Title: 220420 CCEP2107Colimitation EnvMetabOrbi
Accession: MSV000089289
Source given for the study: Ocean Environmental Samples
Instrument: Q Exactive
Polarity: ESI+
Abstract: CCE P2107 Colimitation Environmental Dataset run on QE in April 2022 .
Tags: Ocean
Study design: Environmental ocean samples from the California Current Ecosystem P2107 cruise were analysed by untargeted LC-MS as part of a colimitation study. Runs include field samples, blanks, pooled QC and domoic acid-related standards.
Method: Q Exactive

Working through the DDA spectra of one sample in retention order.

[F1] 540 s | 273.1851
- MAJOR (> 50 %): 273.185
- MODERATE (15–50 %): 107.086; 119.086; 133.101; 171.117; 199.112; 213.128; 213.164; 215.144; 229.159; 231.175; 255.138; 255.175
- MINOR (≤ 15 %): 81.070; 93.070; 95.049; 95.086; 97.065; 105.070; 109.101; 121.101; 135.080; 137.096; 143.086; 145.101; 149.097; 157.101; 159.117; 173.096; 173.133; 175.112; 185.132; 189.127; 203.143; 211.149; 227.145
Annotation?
Ion formula C18H25O2+; adduct and structure open.
Peak formulas, by exact mass: 273.185: C18H25O2+ precursor; 255.175: C18H23O+ (H2O lost); 231.175: C16H23O+ (C2H2O lost); 229.159: C16H21O+ (C2H4O lost); 215.144: C15H19O+ (C3H6O lost); 213.164: C16H21+ (C2H4O2 lost); 213.128: C15H17O+ (C3H8O lost); 211.149: C16H19+ (C2H6O2 lost); 203.143: C14H19O+ (C4H6O lost); 199.112: C14H15O+ (C4H10O lost); 189.127: C13H17O+ (C5H8O lost); 185.132: C14H17+ (C4H8O2 lost); 175.112: C12H15O+ (C6H10O lost); 173.133: C13H17+; 173.096: C12H13O+; 171.117: C13H15+; 159.117: C12H15+; 157.101: C12H13+; 149.097: C10H13O+; 143.086: C11H11+; 137.096: C9H13O+; 135.080: C9H11O+; 119.086: C9H11+; 109.101: C8H13+; 107.086: C8H11+; 105.070: C8H9+; 97.065: C6H9O+; 95.086: C7H11+; 95.049: C6H7O+; 93.070: C7H9+; 81.070: C6H9+

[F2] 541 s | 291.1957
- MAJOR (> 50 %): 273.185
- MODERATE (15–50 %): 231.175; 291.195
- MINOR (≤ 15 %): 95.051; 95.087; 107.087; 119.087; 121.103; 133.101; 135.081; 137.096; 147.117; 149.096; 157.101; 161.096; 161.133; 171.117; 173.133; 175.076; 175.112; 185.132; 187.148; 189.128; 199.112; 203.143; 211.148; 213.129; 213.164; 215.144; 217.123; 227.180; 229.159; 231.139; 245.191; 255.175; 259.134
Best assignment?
Ion C18H27O3+, likely [M+H]+ of C18H26O3; structure open.
Peak formulas, by exact mass: 291.195: C18H27O3+ precursor; 273.185: C18H25O2+ (H2O lost); 255.175: C18H23O+ (2 H2O lost); 231.175: C16H23O+ (C2H4O2 lost); 231.139: C15H19O2+ (C3H8O lost); 229.159: C16H21O+ (C2H6O2 lost); 227.180: C17H23+ (CH2O2 + H2O lost); 217.123: C14H17O2+ (C4H10O lost); 215.144: C15H19O+ (C3H8O2 lost); 213.164: C16H21+ (C2H6O3 lost); 211.148: C16H19+ (C2H8O3 lost); 203.143: C14H19O+ (C4H8O2 lost); 189.128: C13H17O+; 175.112: C12H15O+; 173.133: C13H17+; 171.117: C13H15+; 161.133: C12H17+; 149.096: C10H13O+; 137.096: C9H13O+

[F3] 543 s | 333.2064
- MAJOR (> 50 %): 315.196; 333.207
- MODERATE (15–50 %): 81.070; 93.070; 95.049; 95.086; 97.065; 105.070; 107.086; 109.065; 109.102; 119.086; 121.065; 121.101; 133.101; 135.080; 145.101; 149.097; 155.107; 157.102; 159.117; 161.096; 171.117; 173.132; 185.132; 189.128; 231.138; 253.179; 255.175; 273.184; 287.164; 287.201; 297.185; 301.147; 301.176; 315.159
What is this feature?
Ion formula C20H29O4+; adduct and structure open.
Peak formulas, by exact mass: 333.207: C20H29O4+ precursor; 315.196: C20H27O3+ (H2O lost); 297.185: C20H25O2+ (2 H2O lost); 287.201: C19H27O2+ (CH2O2 lost); 287.164: C18H23O3+ (C2H6O lost); 255.175: C18H23O+ (C2H6O3 lost); 231.138: C15H19O2+; 189.128: C13H17O+; 185.132: C14H17+; 173.132: C13H17+; 171.117: C13H15+; 161.096: C11H13O+; 159.117: C12H15+; 157.102: C12H13+; 155.107: C9H15O2+; 149.097: C10H13O+; 135.080: C9H11O+; 121.065: C8H9O+; 119.086: C9H11+; 109.102: C8H13+; 109.065: C7H9O+; 107.086: C8H11+; 105.070: C8H9+; 97.065: C6H9O+; 95.086: C7H11+; 95.049: C6H7O+; 93.070: C7H9+; 81.070: C6H9+

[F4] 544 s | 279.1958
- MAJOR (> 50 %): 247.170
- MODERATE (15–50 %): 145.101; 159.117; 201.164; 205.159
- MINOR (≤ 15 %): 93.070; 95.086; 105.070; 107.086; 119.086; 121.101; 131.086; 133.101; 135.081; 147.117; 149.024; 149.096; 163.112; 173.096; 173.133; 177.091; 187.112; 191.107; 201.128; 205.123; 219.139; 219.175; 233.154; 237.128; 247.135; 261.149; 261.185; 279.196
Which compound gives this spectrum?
Ion formula C17H27O3+; adduct and structure open.
Peak formulas, by exact mass: 279.196: C17H27O3+ precursor; 247.170: C16H23O2+ (CH4O lost); 219.175: C15H23O+ (C2H4O2 lost); 205.159: C14H21O+ (C3H6O2 lost); 205.123: C13H17O2+ (C4H10O lost); 201.164: C15H21+ (C2H6O3 lost); 201.128: C14H17O+ (C3H10O2 lost); 191.107: C12H15O2+ (C5H12O lost); 173.133: C13H17+; 159.117: C12H15+; 131.086: C10H11+; 119.086: C9H11+

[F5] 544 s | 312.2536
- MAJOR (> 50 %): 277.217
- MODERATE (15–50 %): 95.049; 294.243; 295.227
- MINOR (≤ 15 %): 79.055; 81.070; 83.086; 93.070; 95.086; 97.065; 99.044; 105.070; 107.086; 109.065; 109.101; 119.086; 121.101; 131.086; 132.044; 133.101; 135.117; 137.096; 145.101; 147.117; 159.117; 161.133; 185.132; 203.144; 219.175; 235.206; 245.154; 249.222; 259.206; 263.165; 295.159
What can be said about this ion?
Ion formula C18H34NO3+; adduct and structure open.
Peak formulas, by exact mass: 295.227: C18H31O3+ (NH3 lost); 294.243: C18H32NO2+ (H2O lost); 277.217: C18H29O2+ (H2O + NH3 lost); 235.206: C16H27O+ (C2H7NO2 lost); 135.117: C10H15+; 109.101: C8H13+; 107.086: C8H11+; 95.086: C7H11+; 95.049: C6H7O+; 93.070: C7H9+; 81.070: C6H9+

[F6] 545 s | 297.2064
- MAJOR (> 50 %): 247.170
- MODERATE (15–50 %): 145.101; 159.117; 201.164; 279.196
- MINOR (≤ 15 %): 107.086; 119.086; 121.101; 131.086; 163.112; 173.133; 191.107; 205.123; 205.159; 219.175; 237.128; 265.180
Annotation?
Ion formula C17H29O4+; adduct and structure open.
Peak formulas, by exact mass: 279.196: C17H27O3+ (H2O lost); 247.170: C16H23O2+ (CH6O2 lost); 219.175: C15H23O+ (C2H6O3 lost); 205.159: C14H21O+ (C3H8O3 lost); 201.164: C15H21+ (C2H8O4 lost); 159.117: C12H15+

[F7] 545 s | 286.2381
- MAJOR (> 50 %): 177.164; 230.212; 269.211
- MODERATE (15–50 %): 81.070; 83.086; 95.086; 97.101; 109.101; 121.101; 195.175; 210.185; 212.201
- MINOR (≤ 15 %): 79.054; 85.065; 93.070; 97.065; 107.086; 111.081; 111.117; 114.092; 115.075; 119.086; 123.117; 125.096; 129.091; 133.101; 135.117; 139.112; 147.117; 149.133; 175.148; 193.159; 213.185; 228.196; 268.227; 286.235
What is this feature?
Ion formula C16H32NO3+; adduct and structure open.
Peak formulas, by exact mass: 286.235: C16H32NO3+ precursor; 269.211: C16H29O3+ (NH3 lost); 268.227: C16H30NO2+ (H2O lost); 230.212: C13H28NO2+ (C3H4O lost); 228.196: C13H26NO2+ (C3H6O lost); 213.185: C13H25O2+ (C3H7NO lost); 212.201: C13H26NO+ (C3H6O2 lost); 210.185: C13H24NO+ (C3H8O2 lost); 195.175: C13H23O+ (C3H9NO2 lost); 193.159: C13H21O+ (C3H11NO2 lost); 177.164: C13H21+; 175.148: C13H19+; 139.112: C9H15O+; 135.117: C10H15+; 125.096: C8H13O+; 123.117: C9H15+; 111.117: C8H15+; 111.081: C7H11O+; 109.101: C8H13+; 107.086: C8H11+; 97.101: C7H13+; 97.065: C6H9O+; 95.086: C7H11+; 93.070: C7H9+; 83.086: C6H11+; 81.070: C6H9+

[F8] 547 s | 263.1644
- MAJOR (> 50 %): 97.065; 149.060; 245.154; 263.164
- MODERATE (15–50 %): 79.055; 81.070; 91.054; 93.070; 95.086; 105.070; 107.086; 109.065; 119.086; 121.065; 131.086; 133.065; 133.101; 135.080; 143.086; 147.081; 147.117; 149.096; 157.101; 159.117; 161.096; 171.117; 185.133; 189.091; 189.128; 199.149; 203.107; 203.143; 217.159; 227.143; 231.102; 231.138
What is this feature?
Ion formula C16H23O3+; adduct and structure open.
Peak formulas, by exact mass: 263.164: C16H23O3+ precursor; 245.154: C16H21O2+ (H2O lost); 231.138: C15H19O2+ (CH4O lost); 227.143: C16H19O+ (2 H2O lost); 217.159: C15H21O+ (CH2O2 lost); 203.143: C14H19O+ (C2H4O2 lost); 203.107: C13H15O2+ (C3H8O lost); 199.149: C15H19+ (CH2O2 + H2O lost); 189.128: C13H17O+ (C3H6O2 lost); 189.091: C12H13O2+ (C4H10O lost); 185.133: C14H17+ (C2H6O3 lost); 171.117: C13H15+ (C3H8O3 lost); 161.096: C11H13O+; 159.117: C12H15+; 157.101: C12H13+; 149.096: C10H13O+; 149.060: C9H9O2+; 147.117: C11H15+; 147.081: C10H11O+; 143.086: C11H11+; 135.080: C9H11O+; 133.065: C9H9O+; 131.086: C10H11+; 121.065: C8H9O+; 119.086: C9H11+; 109.065: C7H9O+; 107.086: C8H11+; 105.070: C8H9+; 97.065: C6H9O+; 95.086: C7H11+; 93.070: C7H9+; 91.054: C7H7+; 81.070: C6H9+; 79.055: C6H7+

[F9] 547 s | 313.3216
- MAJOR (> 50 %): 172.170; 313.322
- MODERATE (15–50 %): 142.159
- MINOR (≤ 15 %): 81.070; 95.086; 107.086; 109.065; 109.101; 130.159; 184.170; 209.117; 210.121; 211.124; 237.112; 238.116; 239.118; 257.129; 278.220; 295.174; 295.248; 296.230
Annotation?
Ion C19H41N2O+, likely [M+H]+ of C19H40N2O; structure open. Class: Carboxylic acids and derivatives.
Candidates for C19H40N2O [M+H]+, with the chance of each: 10% CCCCCCCCNCCC(=O)NCCCCCCCC (in silico); 90% something else
Peak formulas, by exact mass: 313.322: C19H41N2O+ precursor; 172.170: C10H22NO+; 142.159: C9H20N+

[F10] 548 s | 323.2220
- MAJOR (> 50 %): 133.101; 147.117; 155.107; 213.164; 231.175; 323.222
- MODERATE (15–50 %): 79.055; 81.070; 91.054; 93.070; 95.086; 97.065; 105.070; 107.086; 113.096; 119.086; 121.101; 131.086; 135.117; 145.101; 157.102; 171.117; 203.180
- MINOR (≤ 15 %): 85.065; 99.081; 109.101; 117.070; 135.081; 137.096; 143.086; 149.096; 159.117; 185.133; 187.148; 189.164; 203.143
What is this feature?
Ion formula C19H31O4+; adduct and structure open.
Peak formulas, by exact mass: 323.222: C19H31O4+ precursor; 231.175: C16H23O+ (C3H8O3 lost); 213.164: C16H21+; 203.180: C15H23+; 203.143: C14H19O+; 189.164: C14H21+; 187.148: C14H19+; 171.117: C13H15+; 159.117: C12H15+; 157.102: C12H13+; 155.107: C9H15O2+; 149.096: C10H13O+; 147.117: C11H15+; 143.086: C11H11+; 137.096: C9H13O+; 135.117: C10H15+; 135.081: C9H11O+; 131.086: C10H11+; 119.086: C9H11+; 117.070: C9H9+; 113.096: C7H13O+; 109.101: C8H13+; 107.086: C8H11+; 105.070: C8H9+; 99.081: C6H11O+; 97.065: C6H9O+; 95.086: C7H11+; 93.070: C7H9+; 91.054: C7H7+; 85.065: C5H9O+; 81.070: C6H9+; 79.055: C6H7+

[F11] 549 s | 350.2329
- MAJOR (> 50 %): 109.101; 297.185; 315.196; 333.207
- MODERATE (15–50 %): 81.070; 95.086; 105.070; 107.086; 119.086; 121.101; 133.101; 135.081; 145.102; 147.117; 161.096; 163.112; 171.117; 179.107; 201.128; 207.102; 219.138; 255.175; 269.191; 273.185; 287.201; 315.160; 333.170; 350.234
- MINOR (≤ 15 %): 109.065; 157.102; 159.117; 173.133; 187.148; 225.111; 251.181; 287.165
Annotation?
Ion C20H32NO4+, likely [M+NH4]+ of C20H28O4; structure open.
Peak formulas, by exact mass: 350.234: C20H32NO4+ precursor; 333.207: C20H29O4+ (NH3 lost); 315.196: C20H27O3+ (H2O + NH3 lost); 297.185: C20H25O2+ (2 H2O + NH3 lost); 287.201: C19H27O2+ (CH5NO2 lost); 287.165: C18H23O3+ (C2H9NO lost); 273.185: C18H25O2+ (C2H7NO2 lost); 269.191: C19H25O+ (CH7NO3 lost); 255.175: C18H23O+ (C2H9NO3 lost); 251.181: C19H23+ (CH9NO4 lost); 225.111: C12H17O4+; 219.138: C14H19O2+; 207.102: C12H15O3+; 201.128: C14H17O+; 187.148: C14H19+; 179.107: C11H15O2+; 173.133: C13H17+; 171.117: C13H15+; 163.112: C11H15O+; 161.096: C11H13O+; 159.117: C12H15+; 157.102: C12H13+; 147.117: C11H15+; 135.081: C9H11O+; 119.086: C9H11+; 109.101: C8H13+; 109.065: C7H9O+; 107.086: C8H11+; 105.070: C8H9+; 95.086: C7H11+; 81.070: C6H9+

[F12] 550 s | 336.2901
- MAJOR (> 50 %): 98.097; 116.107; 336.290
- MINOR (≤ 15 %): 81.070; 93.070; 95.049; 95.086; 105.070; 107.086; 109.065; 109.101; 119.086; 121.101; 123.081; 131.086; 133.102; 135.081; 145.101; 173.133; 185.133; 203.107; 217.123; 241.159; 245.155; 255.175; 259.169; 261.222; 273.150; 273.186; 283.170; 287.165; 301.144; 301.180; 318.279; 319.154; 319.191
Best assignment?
Ion C21H38NO2+, likely [M+H]+ of C21H37NO2; structure open.
Peak formulas, by exact mass: 336.290: C21H38NO2+ precursor; 318.279: C21H36NO+ (H2O lost); 116.107: C6H14NO+; 109.101: C8H13+; 98.097: C6H12N+; 95.049: C6H7O+; 93.070: C7H9+; 81.070: C6H9+

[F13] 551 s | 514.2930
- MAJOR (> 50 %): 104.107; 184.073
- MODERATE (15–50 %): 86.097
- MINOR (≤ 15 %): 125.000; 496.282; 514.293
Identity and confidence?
Fragments are those of a lysophosphatidylcholine. Mass fits LPC 18:5, C26H44NO7P, as [M+H]+.
Peak formulas, by exact mass: 514.293: C26H45NO7P+ precursor; 496.282: C26H43NO6P+ (H2O lost); 184.073: C5H15NO4P+; 125.000: C2H6O4P+; 104.107: C5H14NO+; 86.097: C5H12N+

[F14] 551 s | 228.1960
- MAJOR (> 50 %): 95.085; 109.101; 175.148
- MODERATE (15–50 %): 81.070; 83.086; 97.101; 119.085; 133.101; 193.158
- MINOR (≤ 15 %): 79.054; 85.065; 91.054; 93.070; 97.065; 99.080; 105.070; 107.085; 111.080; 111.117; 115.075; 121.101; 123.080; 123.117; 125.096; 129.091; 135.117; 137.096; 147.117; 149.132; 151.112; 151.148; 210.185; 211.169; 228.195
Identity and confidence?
Ion formula C13H26NO2+; adduct and structure open. Class: Fatty Acyls.
Peak formulas, by exact mass: 228.195: C13H26NO2+ precursor; 211.169: C13H23O2+ (NH3 lost); 193.158: C13H21O+ (H2O + NH3 lost); 175.148: C13H19+ (2 H2O + NH3 lost); 151.148: C11H19+ (C2H7NO2 lost); 149.132: C11H17+ (C2H9NO2 lost); 147.117: C11H15+ (C2H11NO2 lost); 135.117: C10H15+ (C3H11NO2 lost); 123.117: C9H15+; 123.080: C8H11O+; 119.085: C9H11+; 111.080: C7H11O+; 109.101: C8H13+; 107.085: C8H11+; 105.070: C8H9+; 97.101: C7H13+; 97.065: C6H9O+; 95.085: C7H11+; 93.070: C7H9+; 91.054: C7H7+; 85.065: C5H9O+; 83.086: C6H11+; 81.070: C6H9+; 79.054: C6H7+

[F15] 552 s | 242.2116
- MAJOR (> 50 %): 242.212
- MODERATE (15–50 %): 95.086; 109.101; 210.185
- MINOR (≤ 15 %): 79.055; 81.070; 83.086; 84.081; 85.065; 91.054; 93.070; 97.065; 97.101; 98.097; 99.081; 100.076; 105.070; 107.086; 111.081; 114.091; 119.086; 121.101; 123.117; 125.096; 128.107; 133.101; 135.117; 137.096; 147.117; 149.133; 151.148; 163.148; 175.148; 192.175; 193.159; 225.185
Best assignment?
Ion formula C14H28NO2+; adduct and structure open.
Peak formulas, by exact mass: 242.212: C14H28NO2+ precursor; 225.185: C14H25O2+ (NH3 lost); 210.185: C13H24NO+ (CH4O lost); 193.159: C13H21O+ (CH7NO lost); 192.175: C13H22N+ (CH6O2 lost); 175.148: C13H19+ (CH9NO2 lost); 149.133: C11H17+ (C3H11NO2 lost); 147.117: C11H15+ (C3H13NO2 lost); 123.117: C9H15+; 119.086: C9H11+; 114.091: C6H12NO+; 111.081: C7H11O+; 109.101: C8H13+; 107.086: C8H11+; 105.070: C8H9+; 100.076: C5H10NO+; 97.101: C7H13+; 97.065: C6H9O+; 95.086: C7H11+; 93.070: C7H9+; 91.054: C7H7+; 83.086: C6H11+; 81.070: C6H9+; 79.055: C6H7+

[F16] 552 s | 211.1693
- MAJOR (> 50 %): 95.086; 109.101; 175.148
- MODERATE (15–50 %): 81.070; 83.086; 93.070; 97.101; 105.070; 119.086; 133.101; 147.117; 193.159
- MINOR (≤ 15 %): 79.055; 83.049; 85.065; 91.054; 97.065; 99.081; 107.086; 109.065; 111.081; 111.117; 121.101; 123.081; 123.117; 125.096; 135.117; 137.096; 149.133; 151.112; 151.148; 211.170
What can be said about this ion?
Level 3: related to the [M+H-H2O]+ ion of 3-hydroxylauric acid, CCCCCCCCCC(O)CC(=O)O, with +C (+12.0000 Da). Ion formula C13H23O2+. Treat the relationship as a lead only.
Peak formulas, by exact mass: 211.170: C13H23O2+ precursor; 193.159: C13H21O+ (H2O lost); 175.148: C13H19+ (2 H2O lost); 151.148: C11H19+ (C2H4O2 lost); 151.112: C10H15O+ (C3H8O lost); 149.133: C11H17+ (C2H6O2 lost); 147.117: C11H15+ (C2H8O2 lost); 137.096: C9H13O+ (C4H10O lost); 135.117: C10H15+ (C3H8O2 lost); 125.096: C8H13O+ (C5H10O lost); 123.117: C9H15+ (C4H8O2 lost); 123.081: C8H11O+ (C5H12O lost); 111.117: C8H15+; 111.081: C7H11O+; 109.101: C8H13+; 109.065: C7H9O+; 107.086: C8H11+; 105.070: C8H9+; 99.081: C6H11O+; 97.101: C7H13+; 97.065: C6H9O+; 95.086: C7H11+; 93.070: C7H9+; 91.054: C7H7+; 85.065: C5H9O+; 83.086: C6H11+; 83.049: C5H7O+; 81.070: C6H9+; 79.055: C6H7+

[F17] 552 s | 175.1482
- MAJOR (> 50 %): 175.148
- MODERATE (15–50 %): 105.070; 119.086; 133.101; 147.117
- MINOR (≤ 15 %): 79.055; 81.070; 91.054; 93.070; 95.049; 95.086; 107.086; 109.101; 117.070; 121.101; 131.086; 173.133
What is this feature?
Ion formula C13H19+; adduct and structure open.
Candidates for C13H20O [M+H-H2O]+, with the chance of each: 12% 2,5,5-trimethyl-1,3,6,7-tetrahydronaphthalen-2-ol, CC1(O)CC=C2C(=CCCC2(C)C)C1; 3% CC1=CC2=CC(O)CC(C)(C)C2CC1 (in silico); 85% something else
Peak formulas, by exact mass: 175.148: C13H19+ precursor; 147.117: C11H15+ (C2H4 lost); 131.086: C10H11+ (C3H8 lost); 119.086: C9H11+ (C4H8 lost); 109.101: C8H13+ (C5H6 lost); 107.086: C8H11+ (C5H8 lost); 105.070: C8H9+ (C5H10 lost); 95.086: C7H11+ (C6H8 lost); 93.070: C7H9+ (C6H10 lost); 91.054: C7H7+ (C6H12 lost); 81.070: C6H9+ (C7H10 lost); 79.055: C6H7+ (C7H12 lost)

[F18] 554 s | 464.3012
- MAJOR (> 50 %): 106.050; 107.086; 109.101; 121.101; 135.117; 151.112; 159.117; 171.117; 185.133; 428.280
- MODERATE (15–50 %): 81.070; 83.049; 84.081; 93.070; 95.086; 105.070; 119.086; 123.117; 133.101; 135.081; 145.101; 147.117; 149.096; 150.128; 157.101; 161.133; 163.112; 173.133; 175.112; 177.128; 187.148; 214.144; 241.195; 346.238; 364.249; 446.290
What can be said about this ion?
Ion formula C26H42NO6+; adduct and structure open.
Peak formulas, by exact mass: 446.290: C26H40NO5+ (H2O lost); 428.280: C26H38NO4+ (2 H2O lost); 364.249: C21H34NO4+; 346.238: C21H32NO3+; 241.195: C18H25+; 214.144: C11H20NO3+; 187.148: C14H19+; 185.133: C14H17+; 177.128: C12H17O+; 175.112: C12H15O+; 173.133: C13H17+; 171.117: C13H15+; 163.112: C11H15O+; 161.133: C12H17+; 159.117: C12H15+; 157.101: C12H13+; 151.112: C10H15O+; 150.128: C10H16N+; 149.096: C10H13O+; 147.117: C11H15+; 135.117: C10H15+; 135.081: C9H11O+; 123.117: C9H15+; 119.086: C9H11+; 109.101: C8H13+; 107.086: C8H11+; 106.050: C3H8NO3+; 105.070: C8H9+; 95.086: C7H11+; 93.070: C7H9+; 84.081: C5H10N+; 83.049: C5H7O+; 81.070: C6H9+
